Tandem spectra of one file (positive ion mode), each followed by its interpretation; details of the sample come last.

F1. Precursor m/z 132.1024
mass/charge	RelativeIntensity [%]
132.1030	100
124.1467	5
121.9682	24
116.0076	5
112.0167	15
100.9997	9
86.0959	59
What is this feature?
Ion C6H14NO2+, likely [M+H]+ of C6H13NO2; structure open. Elutes at 14.2 min.
Peak formulas, by exact mass: 86.0959 C5H12N+ (loss of CH2O2) | 132.1030 C6H14NO2+ precursor
Candidates for C6H13NO2 [M+H]+, with the chance of each: 18% Leucine, CC(C)CC(N)C(=O)O | 4% Isoleucine, CCC(C)C(N)C(=O)O | 78% none of these

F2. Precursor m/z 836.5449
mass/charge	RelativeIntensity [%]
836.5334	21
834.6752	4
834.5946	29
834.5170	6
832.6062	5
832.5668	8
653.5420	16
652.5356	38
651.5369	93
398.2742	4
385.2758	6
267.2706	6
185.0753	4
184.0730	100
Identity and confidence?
Level 3: PS 40:6 | C46H78NO10P | [M+H]+. Sum composition; the individual chains are not resolved. Elutes at 10.7 min.
Peak formulas, by exact mass: 385.2758 C25H37O3+

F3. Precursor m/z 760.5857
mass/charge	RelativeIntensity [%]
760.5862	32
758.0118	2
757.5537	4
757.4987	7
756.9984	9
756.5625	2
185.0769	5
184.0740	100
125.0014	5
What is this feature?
Lipid: PC 34:1 (C42H82NO8P, [M+H]+). Sum composition; the individual chains are not resolved. Elutes at 10.7 min.
Peak formulas, by exact mass: 184.0740 C5H15NO4P+ | 760.5862 C42H83NO8P+ precursor

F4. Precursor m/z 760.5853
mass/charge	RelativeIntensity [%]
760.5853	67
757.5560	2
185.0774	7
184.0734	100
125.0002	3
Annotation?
Level 3: PC 34:1 | C42H82NO8P | [M+H]+. Sum composition; the individual chains are not resolved. Elutes at 11.5 min.
Peak formulas, by exact mass: 184.0734 C5H15NO4P+ | 760.5853 C42H83NO8P+ precursor

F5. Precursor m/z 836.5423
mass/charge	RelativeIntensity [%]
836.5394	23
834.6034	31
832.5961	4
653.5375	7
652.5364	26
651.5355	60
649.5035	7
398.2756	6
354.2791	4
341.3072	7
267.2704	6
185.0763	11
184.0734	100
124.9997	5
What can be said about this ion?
Lipid: PS 40:6 (C46H78NO10P, [M+H]+). Only the total of carbons and double bonds is known. Elutes at 10.7 min.
Peak formulas, by exact mass: 341.3072 C21H41O3+ | 649.5035 C39H69O7+ | 836.5394 C46H79NO10P+ precursor

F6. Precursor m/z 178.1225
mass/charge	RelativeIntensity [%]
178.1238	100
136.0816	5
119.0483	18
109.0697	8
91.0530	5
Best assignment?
The ion is C11H16NO+. Elutes at 10.9 min.
Peak formulas, by exact mass: 119.0483 C8H7O+ (loss of C3H9N) | 178.1238 C11H16NO+ precursor

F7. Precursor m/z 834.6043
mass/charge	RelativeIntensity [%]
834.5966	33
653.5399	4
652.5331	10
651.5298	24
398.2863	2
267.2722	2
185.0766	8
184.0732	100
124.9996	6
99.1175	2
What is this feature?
Lipid: PC 40:6 (C48H84NO8P, [M+H]+). Elutes at 10.4 min.
Peak formulas, by exact mass: 124.9996 C2H6O4P+ | 184.0732 C5H15NO4P+ | 834.5966 C48H85NO8P+ precursor

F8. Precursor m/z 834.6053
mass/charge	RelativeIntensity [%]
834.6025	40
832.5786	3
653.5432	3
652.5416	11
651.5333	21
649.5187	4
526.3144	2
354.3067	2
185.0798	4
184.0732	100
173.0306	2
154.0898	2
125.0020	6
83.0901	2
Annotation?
[M+H]+ of PC 40:6, C48H84NO8P. Elutes at 10.4 min.
Peak formulas, by exact mass: 184.0732 C5H15NO4P+ | 834.6025 C48H85NO8P+ precursor

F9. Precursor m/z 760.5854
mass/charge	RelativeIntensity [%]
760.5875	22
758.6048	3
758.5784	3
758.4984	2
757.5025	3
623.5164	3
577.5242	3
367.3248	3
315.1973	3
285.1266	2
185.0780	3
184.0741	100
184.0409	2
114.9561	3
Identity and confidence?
PC 34:1, C42H82NO8P, [M+H]+; phosphatidylcholine by its class-specific fragments. Elutes at 10.4 min.
Peak formulas, by exact mass: 184.0741 C5H15NO4P+ | 760.5875 C42H83NO8P+ precursor

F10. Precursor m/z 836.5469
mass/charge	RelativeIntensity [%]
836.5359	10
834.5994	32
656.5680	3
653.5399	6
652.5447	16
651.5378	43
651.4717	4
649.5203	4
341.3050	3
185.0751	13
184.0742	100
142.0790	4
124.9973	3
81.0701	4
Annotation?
Fragments are those of a phosphatidylserine. Mass fits PS 40:6, C46H78NO10P, as [M+H]+. Sum composition; the individual chains are not resolved. Elutes at 10.5 min.
Peak formulas, by exact mass: 81.0701 C6H9+ | 652.5447 C39H75NO4P+ | 836.5359 C46H79NO10P+ precursor

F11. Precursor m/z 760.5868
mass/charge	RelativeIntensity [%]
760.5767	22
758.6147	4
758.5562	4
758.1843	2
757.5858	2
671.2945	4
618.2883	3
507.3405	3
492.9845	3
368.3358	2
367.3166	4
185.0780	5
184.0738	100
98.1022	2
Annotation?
Fragments are those of a phosphatidylcholine. Mass fits PC 34:1, C42H82NO8P, as [M+H]+. Elutes at 10.5 min.
Peak formulas, by exact mass: 184.0738 C5H15NO4P+ | 760.5767 C42H83NO8P+ precursor

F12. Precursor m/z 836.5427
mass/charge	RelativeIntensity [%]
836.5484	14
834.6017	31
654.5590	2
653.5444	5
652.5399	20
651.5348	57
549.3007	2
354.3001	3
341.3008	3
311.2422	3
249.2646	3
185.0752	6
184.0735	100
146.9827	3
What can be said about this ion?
Ion C46H79NO10P+, likely [M+H]+ of C46H78NO10P; structure open. Elutes at 10.6 min.
Peak formulas, by exact mass: 184.0735 C5H15NO4P+ | 836.5484 C46H79NO10P+ precursor

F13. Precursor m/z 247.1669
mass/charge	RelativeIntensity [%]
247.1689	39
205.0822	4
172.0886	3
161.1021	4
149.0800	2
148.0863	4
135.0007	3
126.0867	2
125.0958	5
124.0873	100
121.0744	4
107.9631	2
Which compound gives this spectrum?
The ion is C12H19N6+. Elutes at 14.6 min.
Peak formulas, by exact mass: 124.0873 C6H10N3+ | 247.1689 C12H19N6+ precursor

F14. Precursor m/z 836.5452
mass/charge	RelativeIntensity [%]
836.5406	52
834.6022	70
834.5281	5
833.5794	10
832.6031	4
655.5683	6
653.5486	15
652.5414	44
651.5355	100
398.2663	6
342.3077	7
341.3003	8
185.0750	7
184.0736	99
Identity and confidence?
Ion C46H79NO10P+, likely [M+H]+ of C46H78NO10P; structure open. Elutes at 10.7 min.
Peak formulas, by exact mass: 184.0736 C5H15NO4P+ | 398.2663 C18H41NO6P+ | 653.5486 C43H73O4+ | 655.5683 C43H75O4+ | 836.5406 C46H79NO10P+ precursor

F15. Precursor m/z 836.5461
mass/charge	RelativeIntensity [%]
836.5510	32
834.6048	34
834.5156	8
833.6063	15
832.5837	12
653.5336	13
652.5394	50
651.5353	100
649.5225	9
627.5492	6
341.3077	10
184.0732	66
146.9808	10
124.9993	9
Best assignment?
Ion C46H79NO10P+, likely [M+H]+ of C46H78NO10P; structure open. Elutes at 10.8 min.
Peak formulas, by exact mass: 124.9993 C2H6O4P+ | 184.0732 C5H15NO4P+ | 653.5336 C39H73O7+ | 836.5510 C46H79NO10P+ precursor

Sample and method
Species: Mus musculus
Acquired on: Bruker impact HD (Q-TOF)
Run details: time: embryonic day 15.5
Data set: Maternal and fetal metabolites during MIA (mosue) E15.5
MassIVE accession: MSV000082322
